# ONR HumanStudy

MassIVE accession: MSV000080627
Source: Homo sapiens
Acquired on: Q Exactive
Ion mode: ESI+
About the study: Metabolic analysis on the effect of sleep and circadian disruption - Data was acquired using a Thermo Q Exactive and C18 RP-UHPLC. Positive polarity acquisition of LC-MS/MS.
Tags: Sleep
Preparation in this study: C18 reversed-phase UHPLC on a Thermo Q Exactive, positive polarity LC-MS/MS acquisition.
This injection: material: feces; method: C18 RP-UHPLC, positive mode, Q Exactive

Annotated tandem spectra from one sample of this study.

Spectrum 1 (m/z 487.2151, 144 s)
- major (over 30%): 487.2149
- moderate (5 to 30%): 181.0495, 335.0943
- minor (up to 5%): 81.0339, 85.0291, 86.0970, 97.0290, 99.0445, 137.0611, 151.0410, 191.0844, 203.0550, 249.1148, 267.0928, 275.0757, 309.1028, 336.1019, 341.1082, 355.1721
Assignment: Ion C21H36NaO11+, likely [M+Na]+ of C21H36O11; structure open.
Annotated peaks: m/z 81.0339 C5H5O+; m/z 85.0291 C4H5O2+; m/z 97.0290 C5H5O2+; m/z 99.0445 C5H7O2+; m/z 181.0495 C9H9O4+; m/z 203.0550 C8H11O6+; m/z 355.1721 C16H28NaO7+; m/z 487.2149 C21H36NaO11+ precursor

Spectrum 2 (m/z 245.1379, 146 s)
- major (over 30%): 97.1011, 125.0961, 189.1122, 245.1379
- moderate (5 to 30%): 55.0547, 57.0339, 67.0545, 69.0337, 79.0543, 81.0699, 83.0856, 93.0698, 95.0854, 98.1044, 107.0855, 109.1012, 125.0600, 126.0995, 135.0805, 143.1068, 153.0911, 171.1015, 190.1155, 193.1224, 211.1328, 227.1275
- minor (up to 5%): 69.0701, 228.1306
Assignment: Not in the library, but it fragments like MG 9:1;O2 offset by -18.0106 = -H2O. That gives C12H21O5+. The formula is firmer than the structure.
Annotated peaks: m/z 55.0547 C4H7+; m/z 57.0339 C3H5O+; m/z 67.0545 C5H7+; m/z 69.0337 C4H5O+; m/z 69.0701 C5H9+; m/z 79.0543 C6H7+; m/z 81.0699 C6H9+; m/z 83.0856 C6H11+; m/z 93.0698 C7H9+; m/z 95.0854 C7H11+; m/z 97.1011 C7H13+; m/z 107.0855 C8H11+; m/z 109.1012 C8H13+; m/z 135.0805 C9H11O+; m/z 143.1068 C8H15O2+; m/z 153.0911 C9H13O2+; m/z 171.1015 C9H15O3+; m/z 189.1122 C9H17O4+; m/z 227.1275 C12H19O4+; m/z 245.1379 C12H21O5+ precursor

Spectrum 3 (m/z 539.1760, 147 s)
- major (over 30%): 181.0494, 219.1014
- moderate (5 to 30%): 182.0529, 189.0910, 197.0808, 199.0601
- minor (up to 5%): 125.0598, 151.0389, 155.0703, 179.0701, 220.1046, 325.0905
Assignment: Ion C25H31O13+, likely [M+H]+ of C25H30O13; structure open. Likely class: Tannins.
Possible structures for C25H30O13 [M+H]+ (probability): 0.09 COc1cc(C(=O)CCO)ccc1OC1OC(COC(=O)c2cc(OC)c(O)c(OC)c2)C(O)C(O)C1O (in silico); 0.03 COc1cc(C(=O)CCOC2OC(COC(=O)c3cc(OC)c(O)c(OC)c3)C(O)C(O)C2O)ccc1O (in silico); 0.88 not listed
Annotated peaks: m/z 125.0598 C7H9O2+; m/z 151.0389 C8H7O3+; m/z 155.0703 C8H11O3+; m/z 181.0494 C9H9O4+; m/z 189.0910 C12H13O2+; m/z 197.0808 C10H13O4+; m/z 199.0601 C9H11O5+; m/z 219.1014 C13H15O3+; m/z 325.0905 C15H17O8+

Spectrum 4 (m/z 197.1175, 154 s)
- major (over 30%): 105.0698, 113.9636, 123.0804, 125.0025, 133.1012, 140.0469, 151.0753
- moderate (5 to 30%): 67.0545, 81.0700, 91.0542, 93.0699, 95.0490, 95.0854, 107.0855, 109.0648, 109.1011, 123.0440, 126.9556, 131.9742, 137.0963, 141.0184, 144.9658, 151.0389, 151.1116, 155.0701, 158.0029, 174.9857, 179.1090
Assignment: The ion is C11H17O3+.
Possible structures for C11H16O3 [M+H]+ (probability): 0.06 Loliolide, CC1(C)CC(O)CC2(C)OC(=O)C=C12; 0.04 4-hydroxy-4,8,8-trimethyl-9-oxabicyclo[4.2.1]non-1-en-3-one, CC1(C)CC2CC(C)(O)C(=O)C=C1O2; 0.90 not listed
Annotated peaks: m/z 67.0545 C5H7+; m/z 81.0700 C6H9+; m/z 91.0542 C7H7+; m/z 93.0699 C7H9+; m/z 95.0490 C6H7O+; m/z 95.0854 C7H11+; m/z 105.0698 C8H9+; m/z 107.0855 C8H11+; m/z 109.0648 C7H9O+; m/z 109.1011 C8H13+; m/z 123.0440 C7H7O2+; m/z 123.0804 C8H11O+; m/z 133.1012 C10H13+; m/z 137.0963 C9H13O+; m/z 151.0753 C9H11O2+; m/z 151.1116 C10H15O+; m/z 155.0701 C8H11O3+

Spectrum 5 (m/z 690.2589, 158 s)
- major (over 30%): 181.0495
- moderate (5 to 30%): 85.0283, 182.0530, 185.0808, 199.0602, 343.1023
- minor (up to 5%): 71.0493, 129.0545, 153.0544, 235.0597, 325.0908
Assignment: Ion C30H44NO17+, likely [M+NH4]+ of C30H40O17; structure open. Likely class: Tannins.
Possible structures for C30H40O17 [M+NH4]+ (probability): 0.07 COc1cc(OC)c(OC2OC(COC(=O)c3cc(OC)c(OC4OC(C)C(O)C(O)C4O)c(OC)c3)C(O)C(O)C2O)c(OC)c1 (in silico); 0.06 COc1cc(OC2OC(COC(=O)c3cc(OC)c(OC4OC(C)C(O)C(O)C4O)c(OC)c3)C(O)C(O)C2O)cc(OC)c1OC (in silico); 0.87 not listed
Annotated peaks: m/z 71.0493 C4H7O+; m/z 85.0283 C4H5O2+; m/z 129.0545 C6H9O3+; m/z 153.0544 C8H9O3+; m/z 181.0495 C9H9O4+; m/z 185.0808 C9H13O4+; m/z 199.0602 C9H11O5+; m/z 325.0908 C15H17O8+; m/z 343.1023 C15H19O9+

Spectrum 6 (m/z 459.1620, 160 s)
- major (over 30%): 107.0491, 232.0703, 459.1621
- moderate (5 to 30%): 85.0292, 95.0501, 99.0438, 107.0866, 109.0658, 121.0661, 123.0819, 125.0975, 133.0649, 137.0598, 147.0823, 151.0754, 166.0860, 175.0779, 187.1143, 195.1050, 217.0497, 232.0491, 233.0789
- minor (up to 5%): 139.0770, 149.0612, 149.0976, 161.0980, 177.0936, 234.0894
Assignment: Ion C22H28NaO9+, likely [M+Na]+ of C22H28O9; structure open.
Possible structures for C22H28O9 [M+Na]+ (probability): 0.44 COc1cc(C(O)C(CO)Oc2c(OC)cc(C=CCO)cc2OC)cc(OC)c1O; 0.56 not listed
Annotated peaks: m/z 85.0292 C4H5O2+; m/z 95.0501 C6H7O+; m/z 99.0438 C5H7O2+; m/z 107.0491 C7H7O+; m/z 107.0866 C8H11+; m/z 109.0658 C7H9O+; m/z 121.0661 C8H9O+; m/z 133.0649 C9H9O+; m/z 137.0598 C8H9O2+; m/z 151.0754 C9H11O2+; m/z 217.0497 C12H9O4+; m/z 459.1621 C22H28NaO9+ precursor

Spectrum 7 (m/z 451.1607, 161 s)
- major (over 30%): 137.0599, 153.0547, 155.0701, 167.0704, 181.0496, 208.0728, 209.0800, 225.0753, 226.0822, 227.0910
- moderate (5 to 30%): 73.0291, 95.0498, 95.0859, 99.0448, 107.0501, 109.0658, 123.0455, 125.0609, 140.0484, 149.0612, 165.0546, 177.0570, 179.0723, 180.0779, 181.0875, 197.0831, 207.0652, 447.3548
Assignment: The ion is C22H27O10+. Likely class: Organooxygen compounds.
Annotated peaks: m/z 73.0291 C3H5O2+; m/z 95.0498 C6H7O+; m/z 95.0859 C7H11+; m/z 99.0448 C5H7O2+; m/z 107.0501 C7H7O+; m/z 109.0658 C7H9O+; m/z 125.0609 C7H9O2+; m/z 137.0599 C8H9O2+; m/z 153.0547 C8H9O3+; m/z 155.0701 C8H11O3+; m/z 165.0546 C9H9O3+; m/z 167.0704 C9H11O3+; m/z 181.0496 C9H9O4+; m/z 181.0875 C10H13O3+; m/z 207.0652 C11H11O4+; m/z 209.0800 C11H13O4+; m/z 225.0753 C11H13O5+; m/z 227.0910 C11H15O5+

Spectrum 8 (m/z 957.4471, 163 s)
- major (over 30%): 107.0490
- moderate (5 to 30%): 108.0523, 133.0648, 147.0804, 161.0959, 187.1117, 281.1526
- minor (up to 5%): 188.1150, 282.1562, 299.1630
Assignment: The ion is C50H69O18+.
Possible structures for C25H34O9 [2M+H]+ (probability): 0.30 OCC1OC(OC(CCc2ccc(O)cc2)CC(O)CCc2ccc(O)cc2)C(O)C(O)C1O; 0.70 not listed
Annotated peaks: m/z 107.0490 C7H7O+; m/z 133.0648 C9H9O+; m/z 147.0804 C10H11O+; m/z 161.0959 C11H13O+; m/z 187.1117 C13H15O+; m/z 281.1526 C19H21O2+; m/z 299.1630 C19H23O3+

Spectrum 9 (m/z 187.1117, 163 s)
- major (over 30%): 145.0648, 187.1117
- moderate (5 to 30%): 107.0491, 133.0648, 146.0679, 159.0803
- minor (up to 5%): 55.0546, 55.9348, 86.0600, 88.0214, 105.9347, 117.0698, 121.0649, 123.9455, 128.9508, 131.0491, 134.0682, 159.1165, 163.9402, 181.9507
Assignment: The ion is C13H15O+.
Annotated peaks: m/z 55.0546 C4H7+; m/z 107.0491 C7H7O+; m/z 117.0698 C9H9+; m/z 121.0649 C8H9O+; m/z 131.0491 C9H7O+; m/z 133.0648 C9H9O+; m/z 145.0648 C10H9O+; m/z 159.0803 C11H11O+; m/z 159.1165 C12H15+; m/z 187.1117 C13H15O+ precursor

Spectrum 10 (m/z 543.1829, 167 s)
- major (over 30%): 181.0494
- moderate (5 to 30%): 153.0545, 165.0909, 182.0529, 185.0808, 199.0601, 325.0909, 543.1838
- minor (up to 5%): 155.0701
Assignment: Ion C26H32NaO11+, likely [M+Na]+ of C26H32O11; structure open. This ion alone may not settle the call.
Annotated peaks: m/z 153.0545 C8H9O3+; m/z 155.0701 C8H11O3+; m/z 165.0909 C10H13O2+; m/z 181.0494 C9H9O4+; m/z 185.0808 C9H13O4+; m/z 199.0601 C9H11O5+; m/z 543.1838 C26H32NaO11+ precursor

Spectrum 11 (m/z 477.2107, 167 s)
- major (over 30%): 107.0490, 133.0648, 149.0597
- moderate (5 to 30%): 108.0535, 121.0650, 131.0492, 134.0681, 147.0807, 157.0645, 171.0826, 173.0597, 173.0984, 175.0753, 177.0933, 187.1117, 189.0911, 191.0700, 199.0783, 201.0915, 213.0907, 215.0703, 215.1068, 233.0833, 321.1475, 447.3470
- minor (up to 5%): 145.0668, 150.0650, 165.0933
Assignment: Ion C25H33O9+, likely [M+H]+ of C25H32O9; structure open.
Annotated peaks: m/z 107.0490 C7H7O+; m/z 121.0650 C8H9O+; m/z 131.0492 C9H7O+; m/z 133.0648 C9H9O+; m/z 147.0807 C10H11O+; m/z 149.0597 C9H9O2+; m/z 157.0645 C11H9O+; m/z 173.0597 C11H9O2+; m/z 175.0753 C11H11O2+; m/z 187.1117 C13H15O+; m/z 189.0911 C12H13O2+; m/z 191.0700 C11H11O3+; m/z 201.0915 C13H13O2+; m/z 213.0907 C14H13O2+; m/z 215.0703 C13H11O3+; m/z 215.1068 C14H15O2+

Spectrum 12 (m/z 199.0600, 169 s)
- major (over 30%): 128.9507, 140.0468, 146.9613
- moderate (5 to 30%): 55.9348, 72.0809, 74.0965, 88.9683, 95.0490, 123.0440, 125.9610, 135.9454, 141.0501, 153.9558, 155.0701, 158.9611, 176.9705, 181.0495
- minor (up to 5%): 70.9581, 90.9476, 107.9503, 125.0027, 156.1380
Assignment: Ion C9H11O5+, likely [M+H]+ of C9H10O5; structure open. Likely class: Benzene and substituted derivatives.
Possible structures for C9H10O5 [M+H]+ (probability): 0.30 Syringic acid, COc1cc(C(=O)O)cc(OC)c1O; 0.19 3-Hydroxy-4,5-dimethoxybenzoic acid, COc1cc(C(=O)O)cc(O)c1OC; 0.51 not listed
Annotated peaks: m/z 95.0490 C6H7O+; m/z 123.0440 C7H7O2+; m/z 155.0701 C8H11O3+; m/z 181.0495 C9H9O4+

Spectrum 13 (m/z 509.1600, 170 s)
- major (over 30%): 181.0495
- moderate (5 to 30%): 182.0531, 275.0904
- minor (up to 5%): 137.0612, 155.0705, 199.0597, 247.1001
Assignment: The ion is C24H29O12+.
Annotated peaks: m/z 155.0705 C8H11O3+; m/z 181.0495 C9H9O4+; m/z 199.0597 C9H11O5+; m/z 275.0904 C15H15O5+

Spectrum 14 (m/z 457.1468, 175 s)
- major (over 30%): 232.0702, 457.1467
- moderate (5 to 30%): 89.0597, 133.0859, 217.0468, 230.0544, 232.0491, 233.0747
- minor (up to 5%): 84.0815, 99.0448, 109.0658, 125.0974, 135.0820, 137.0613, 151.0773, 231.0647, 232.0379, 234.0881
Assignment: Ion C22H26NaO9+, likely [M+Na]+ of C22H26O9; structure open.
Possible structures for C22H26O9 [M+Na]+ (probability): 0.13 COc1cc(C(=O)C(CO)Oc2c(OC)cc(C=CCO)cc2OC)cc(OC)c1O (in silico); 0.05 COc1cc(C(O)C(CO)Oc2c(OC)cc(C=CCO)cc2OC)cc2c1OCO2 (in silico); 0.82 not listed
Annotated peaks: m/z 89.0597 C4H9O2+; m/z 133.0859 C6H13O3+; m/z 217.0468 C10H10NaO4+; m/z 457.1467 C22H26NaO9+ precursor

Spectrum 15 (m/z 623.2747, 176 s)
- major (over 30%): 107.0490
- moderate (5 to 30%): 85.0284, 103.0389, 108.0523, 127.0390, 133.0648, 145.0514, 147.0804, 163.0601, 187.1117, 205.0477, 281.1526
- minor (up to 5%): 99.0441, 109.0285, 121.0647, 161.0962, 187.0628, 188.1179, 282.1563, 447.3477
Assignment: Ion C31H43O13+, likely [M+H]+ of C31H42O13; structure open.
Annotated peaks: m/z 85.0284 C4H5O2+; m/z 103.0389 C4H7O3+; m/z 107.0490 C7H7O+; m/z 127.0390 C6H7O3+; m/z 133.0648 C9H9O+; m/z 147.0804 C10H11O+; m/z 161.0962 C11H13O+; m/z 163.0601 C6H11O5+; m/z 187.1117 C13H15O+; m/z 205.0477 C11H9O4+; m/z 281.1526 C19H21O2+

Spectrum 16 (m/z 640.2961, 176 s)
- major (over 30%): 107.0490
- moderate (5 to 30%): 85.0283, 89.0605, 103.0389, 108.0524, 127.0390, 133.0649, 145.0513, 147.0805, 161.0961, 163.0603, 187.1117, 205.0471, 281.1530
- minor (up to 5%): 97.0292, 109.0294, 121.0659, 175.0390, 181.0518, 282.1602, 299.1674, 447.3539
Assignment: Ion C31H46NO13+, likely [M+NH4]+ of C31H42O13; structure open.
Annotated peaks: m/z 85.0283 C4H5O2+; m/z 89.0605 C4H9O2+; m/z 97.0292 C5H5O2+; m/z 103.0389 C4H7O3+; m/z 107.0490 C7H7O+; m/z 121.0659 C8H9O+; m/z 127.0390 C6H7O3+; m/z 133.0649 C9H9O+; m/z 147.0805 C10H11O+; m/z 161.0961 C11H13O+; m/z 163.0603 C6H11O5+; m/z 175.0390 C10H7O3+; m/z 187.1117 C13H15O+; m/z 281.1530 C19H21O2+

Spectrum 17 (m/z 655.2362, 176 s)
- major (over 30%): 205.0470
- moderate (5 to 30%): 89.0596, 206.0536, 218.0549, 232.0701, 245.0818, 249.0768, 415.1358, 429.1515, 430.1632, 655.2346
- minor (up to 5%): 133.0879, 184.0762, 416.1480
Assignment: Ion C32H40NaO13+, likely [M+Na]+ of C32H40O13; structure open.
Possible structures for C32H40O13 [M+Na]+ (probability): 0.08 COc1cc(C(O)C(CO)Oc2c(OC)cc(C(O)C(CO)Oc3c(OC)cc(C=CCO)cc3OC)cc2OC)ccc1O (in silico); 0.03 COc1cc(C(O)C(CO)Oc2c(OC)cc(C=CCO)cc2OC)ccc1OC(CO)C(O)c1cc(OC)c(O)c(OC)c1 (in silico); 0.89 not listed
Annotated peaks: m/z 89.0596 C4H9O2+; m/z 205.0470 C9H10NaO4+; m/z 245.0818 C14H13O4+; m/z 249.0768 C13H13O5+; m/z 655.2346 C32H40NaO13+ precursor

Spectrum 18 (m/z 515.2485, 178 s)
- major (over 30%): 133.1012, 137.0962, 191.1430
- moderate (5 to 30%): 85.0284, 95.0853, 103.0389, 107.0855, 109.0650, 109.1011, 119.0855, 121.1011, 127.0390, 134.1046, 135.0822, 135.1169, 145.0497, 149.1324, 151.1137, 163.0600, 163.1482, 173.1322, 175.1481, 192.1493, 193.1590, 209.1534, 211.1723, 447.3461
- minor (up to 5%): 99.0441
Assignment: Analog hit: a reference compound | CC1=C(C=CC(C)OC2OC(CO)C(O)C(O)C2OC2OCC(O)(CO)C2O)C(C)(C)CC(=O)C1 | [M+H]+ | delta +12.0000 | +C. So [M+H]+ of C25H38O11. The scaffold is a hypothesis.
Annotated peaks: m/z 85.0284 C4H5O2+; m/z 95.0853 C7H11+; m/z 107.0855 C8H11+; m/z 109.0650 C7H9O+; m/z 109.1011 C8H13+; m/z 119.0855 C9H11+; m/z 121.1011 C9H13+; m/z 133.1012 C10H13+; m/z 135.1169 C10H15+; m/z 137.0962 C9H13O+; m/z 145.0497 C6H9O4+; m/z 149.1324 C11H17+; m/z 163.1482 C12H19+; m/z 173.1322 C13H17+; m/z 175.1481 C13H19+; m/z 191.1430 C13H19O+; m/z 209.1534 C13H21O2+

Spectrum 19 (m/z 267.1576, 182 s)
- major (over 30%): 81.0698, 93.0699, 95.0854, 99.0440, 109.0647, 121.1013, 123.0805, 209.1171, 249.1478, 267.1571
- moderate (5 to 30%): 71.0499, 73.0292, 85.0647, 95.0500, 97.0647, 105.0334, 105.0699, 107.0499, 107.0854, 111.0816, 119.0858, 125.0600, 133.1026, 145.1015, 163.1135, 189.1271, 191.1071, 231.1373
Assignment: The ion is C15H23O4+.
Annotated peaks: m/z 71.0499 C4H7O+; m/z 73.0292 C3H5O2+; m/z 81.0698 C6H9+; m/z 85.0647 C5H9O+; m/z 93.0699 C7H9+; m/z 95.0500 C6H7O+; m/z 95.0854 C7H11+; m/z 97.0647 C6H9O+; m/z 99.0440 C5H7O2+; m/z 105.0334 C7H5O+; m/z 105.0699 C8H9+; m/z 107.0499 C7H7O+; m/z 107.0854 C8H11+; m/z 109.0647 C7H9O+; m/z 111.0816 C7H11O+; m/z 119.0858 C9H11+; m/z 121.1013 C9H13+; m/z 123.0805 C8H11O+; m/z 125.0600 C7H9O2+; m/z 145.1015 C11H13+; m/z 189.1271 C13H17O+; m/z 191.1071 C12H15O2+; m/z 209.1171 C12H17O3+; m/z 231.1373 C15H19O2+; m/z 249.1478 C15H21O3+; m/z 267.1571 C15H23O4+ precursor

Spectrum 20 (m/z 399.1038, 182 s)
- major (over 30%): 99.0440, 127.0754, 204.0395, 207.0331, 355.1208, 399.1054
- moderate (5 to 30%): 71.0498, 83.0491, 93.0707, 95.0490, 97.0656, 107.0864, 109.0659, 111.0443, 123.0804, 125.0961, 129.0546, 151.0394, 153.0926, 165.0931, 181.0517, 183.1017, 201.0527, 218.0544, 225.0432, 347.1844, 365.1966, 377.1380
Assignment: Ion C19H20NaO8+, likely [M+Na]+ of C19H20O8; structure open.
Annotated peaks: m/z 71.0498 C4H7O+; m/z 83.0491 C5H7O+; m/z 93.0707 C7H9+; m/z 95.0490 C6H7O+; m/z 97.0656 C6H9O+; m/z 99.0440 C5H7O2+; m/z 107.0864 C8H11+; m/z 109.0659 C7H9O+; m/z 111.0443 C6H7O2+; m/z 123.0804 C8H11O+; m/z 127.0754 C7H11O2+; m/z 129.0546 C6H9O3+; m/z 151.0394 C8H7O3+; m/z 183.1017 C10H15O3+; m/z 201.0527 C10H10NaO3+; m/z 399.1054 C19H20NaO8+ precursor

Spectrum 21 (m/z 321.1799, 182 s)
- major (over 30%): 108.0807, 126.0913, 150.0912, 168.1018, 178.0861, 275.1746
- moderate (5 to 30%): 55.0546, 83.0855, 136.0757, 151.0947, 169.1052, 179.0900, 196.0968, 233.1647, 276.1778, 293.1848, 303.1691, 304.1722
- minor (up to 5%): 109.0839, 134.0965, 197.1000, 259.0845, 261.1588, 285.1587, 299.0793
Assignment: Ion C17H25N2O4+, likely [M+H]+ of C17H24N2O4; structure open.
Annotated peaks: m/z 55.0546 C4H7+; m/z 83.0855 C6H11+; m/z 108.0807 C7H10N+; m/z 126.0913 C7H12NO+; m/z 136.0757 C8H10NO+; m/z 150.0912 C9H12NO+; m/z 168.1018 C9H14NO2+; m/z 178.0861 C10H12NO2+; m/z 196.0968 C10H14NO3+; m/z 233.1647 C14H21N2O+; m/z 261.1588 C15H21N2O2+; m/z 275.1746 C16H23N2O2+; m/z 293.1848 C16H25N2O3+; m/z 303.1691 C17H23N2O3+

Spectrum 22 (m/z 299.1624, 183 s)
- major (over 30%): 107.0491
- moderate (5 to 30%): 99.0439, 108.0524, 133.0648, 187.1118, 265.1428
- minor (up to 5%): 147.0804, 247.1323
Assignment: The ion is C19H23O3+.
Annotated peaks: m/z 99.0439 C5H7O2+; m/z 107.0491 C7H7O+; m/z 133.0648 C9H9O+; m/z 187.1118 C13H15O+
